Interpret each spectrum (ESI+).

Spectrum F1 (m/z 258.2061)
222.185, 53 (C14H24NO+ (loss of 2 H2O)) / 223.187, 12 / 240.194, 233 (C14H26NO2+ (loss of H2O)) / 241.202, 41 / 258.206, 999 (C14H28NO3+ precursor)
Assignment: Ion C14H28NO3+, likely [M+H]+ of C14H27NO3; structure open. (p = 0.92). RT = 2.1 min.
Possible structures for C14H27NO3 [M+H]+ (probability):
  CC1NC(CCCCCCCC(=O)O)CCC1O, p=21%
  none of these, p=79%

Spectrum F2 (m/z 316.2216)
86.097, 463 (C5H12N+) / 120.081, 68 (C8H10N+) / 128.071, 41 (C6H10NO2+) / 132.102, 60 (C6H14NO2+) / 143.118, 41 (C7H15N2O+) / 149.059, 74 (C9H9O2+) / 157.133, 999 (C8H17N2O+) / 158.137, 131 / 171.149, 55 (C9H19N2O+) / 175.117, 54 / 185.129, 745 (C9H17N2O2+) / 186.133, 84 / 188.072, 84 / 205.096, 51 / 314.121, 76 / 314.148, 54 / 314.212, 128
Assignment: Ion C15H30N3O4+, likely [M+H]+ of C15H29N3O4; structure open. (p = 0.96). RT = 2.2 min.
Possible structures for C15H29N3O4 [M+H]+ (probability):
  Ala-Leu-Leu, CC(C)CC(NC(=O)C(CC(C)C)NC(=O)C(C)N)C(=O)O, p=6%
  Ala-Ile-Ile, CCC(C)C(NC(=O)C(NC(=O)C(C)N)C(C)CC)C(=O)O, p=4%
  Ala-Leu-Ile, CCC(C)C(NC(=O)C(CC(C)C)NC(=O)C(C)N)C(=O)O, p=3%
  Ala-Ile-Leu, CCC(C)C(NC(=O)C(C)N)C(=O)NC(CC(C)C)C(=O)O, p=3%
  none of these, p=84%

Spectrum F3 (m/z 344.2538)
84.083, 78 / 86.096, 585 (C5H12N+) / 87.099, 52 / 120.081, 78 (C8H10N+) / 130.087, 70 (C6H12NO2+) / 132.106, 72 / 137.059, 67 (C8H9O2+) / 143.115, 47 / 147.113, 46 (C6H15N2O2+) / 165.093, 139 / 185.165, 876 (C10H21N2O+) / 186.170, 109 / 187.075, 53 (C12H11O2+) / 187.145, 45 (C9H19N2O2+) / 213.158, 999 (C11H21N2O2+) / 214.162, 144 / 215.138, 157 (C10H19N2O3+) / 219.065, 60 / 227.173, 77 / 229.154, 191 (C11H21N2O3+) / 245.186, 175 (C12H25N2O3+ (loss of C5H9NO)) / 250.099, 44 / 325.108, 88 / 326.245, 54 (C17H32N3O3+ (loss of H2O)) / 327.101, 51 / 342.143, 57 / 342.237, 299 / 344.255, 304 (C17H34N3O4+ precursor)
Assignment: Ion C17H34N3O4+, likely [M+H]+ of C17H33N3O4; structure open. Class: Polypeptides. (p = 0.94). RT = 2.3 min

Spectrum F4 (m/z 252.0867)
86.096, 112 / 120.081, 461 (C8H10N+) / 121.086, 90 / 146.058, 194 / 166.085, 40 / 177.021, 40 / 182.081, 41 (C9H12NO3+ (loss of C3H2O2)) / 188.070, 191 (C11H10NO2+ (loss of CH2O2 + H2O)) / 189.074, 51 / 206.036, 53 / 206.081, 999 (C11H12NO3+ (loss of CH2O2)) / 207.080, 155 / 225.117, 42 / 234.073, 125 / 252.088, 264 (C12H14NO5+ precursor)
Assignment: The ion is C12H14NO5+. Class: Carboxylic acids and derivatives. (p = 1.00). RT = 2.1 min

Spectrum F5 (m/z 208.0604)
144.044, 44 (C9H6NO+ (loss of CH2O2 + H2O)) / 162.055, 999 (C9H8NO2+ (loss of CH2O2)) / 163.059, 89 / 190.049, 359 (C10H8NO3+ (loss of H2O)) / 208.060, 554 (C10H10NO4+ precursor)
Assignment: The ion is C10H10NO4+. (p = 1.00). RT = 1.6 min

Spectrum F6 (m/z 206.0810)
79.055, 63 / 117.056, 82 / 118.066, 276 (C8H8N+ (loss of C3H4O3)) / 119.068, 63 / 130.064, 184 / 131.078, 49 / 132.075, 33 / 134.094, 41 / 146.061, 156 (C9H8NO+ (loss of C2H4O2)) / 160.075, 319 (C10H10NO+ (loss of CH2O2)) / 167.096, 35 / 170.055, 41 / 174.098, 55 / 175.111, 65 / 188.071, 233 (C11H10NO2+ (loss of H2O)) / 189.073, 53 / 195.027, 25 / 206.081, 999 (C11H12NO3+ precursor)
Assignment: [M+H]+ of C11H11NO3. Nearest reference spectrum Indolelactic acid, O=C(O)C(O)Cc1c[nH]c2ccccc12; the fit is partial, so an isomer is as likely. Compound class: Organoheterocyclic compounds > Indoles and derivatives. RT = 2.3 min

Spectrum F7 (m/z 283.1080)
86.098, 145 / 102.057, 67 / 116.070, 54 / 118.067, 176 / 120.077, 54 / 131.090, 54 / 133.101, 76 / 139.039, 63 (C7H7O3+) / 144.081, 106 (C10H10N+) / 146.060, 667 (C9H8NO+) / 147.068, 68 / 153.093, 70 / 156.067, 63 / 159.112, 63 / 168.062, 54 / 173.131, 62 / 188.069, 999 (C11H10NO2+ (loss of C5H5NO)) / 189.071, 103 / 194.095, 64 / 203.062, 64 / 211.105, 62 / 246.153, 72 / 247.141, 105 / 249.100, 91 / 265.140, 133 / 267.111, 102 / 281.135, 75 / 283.110, 407 (C16H15N2O3+ precursor)
Assignment: The ion is C16H15N2O3+. (p = 0.97). RT = 1.9 min

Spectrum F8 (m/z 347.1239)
86.097, 145 (C5H12N+) / 120.080, 64 (C8H10N+) / 147.113, 63 / 186.122, 101 / 187.107, 179 / 192.071, 53 / 193.076, 210 (C13H9N2+) / 195.091, 53 (C13H11N2+) / 201.124, 52 / 206.084, 81 / 211.087, 286 (C13H11N2O+) / 214.117, 159 / 215.103, 264 (C9H15N2O4+) / 239.080, 99 (C14H11N2O2+) / 247.088, 56 (C16H11N2O+) / 263.135, 50 / 265.095, 52 (C16H13N2O2+ (loss of CH6O4)) / 283.109, 86 (C16H15N2O3+ (loss of CH2O2 + H2O)) / 285.087, 80 (C15H13N2O4+ (loss of C2H6O2)) / 293.089, 85 / 301.117, 103 (C16H17N2O4+ (loss of CH2O2)) / 311.102, 204 (C17H15N2O4+ (loss of 2 H2O)) / 328.193, 61 / 329.115, 382 (C17H17N2O5+ (loss of H2O)) / 331.122, 55 / 345.150, 77 / 345.204, 84 / 347.124, 999 (C17H19N2O6+ precursor)
Assignment: Ion C17H19N2O6+, likely [M+H]+ of C17H18N2O6; structure open. (p = 0.87). RT = 1.8 min.
Possible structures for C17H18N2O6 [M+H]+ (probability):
  Nifedipine, COC(=O)C1=C(C)NC(C)=C(C(=O)OC)C1c1ccccc1[N+](=O)[O-], p=39%
  none of these, p=61%

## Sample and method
Species: Mus musculus
Instrument: Bruker impact HD (Q-TOF)
Sample: material: cecum; time: embryonic day 17.5
Title: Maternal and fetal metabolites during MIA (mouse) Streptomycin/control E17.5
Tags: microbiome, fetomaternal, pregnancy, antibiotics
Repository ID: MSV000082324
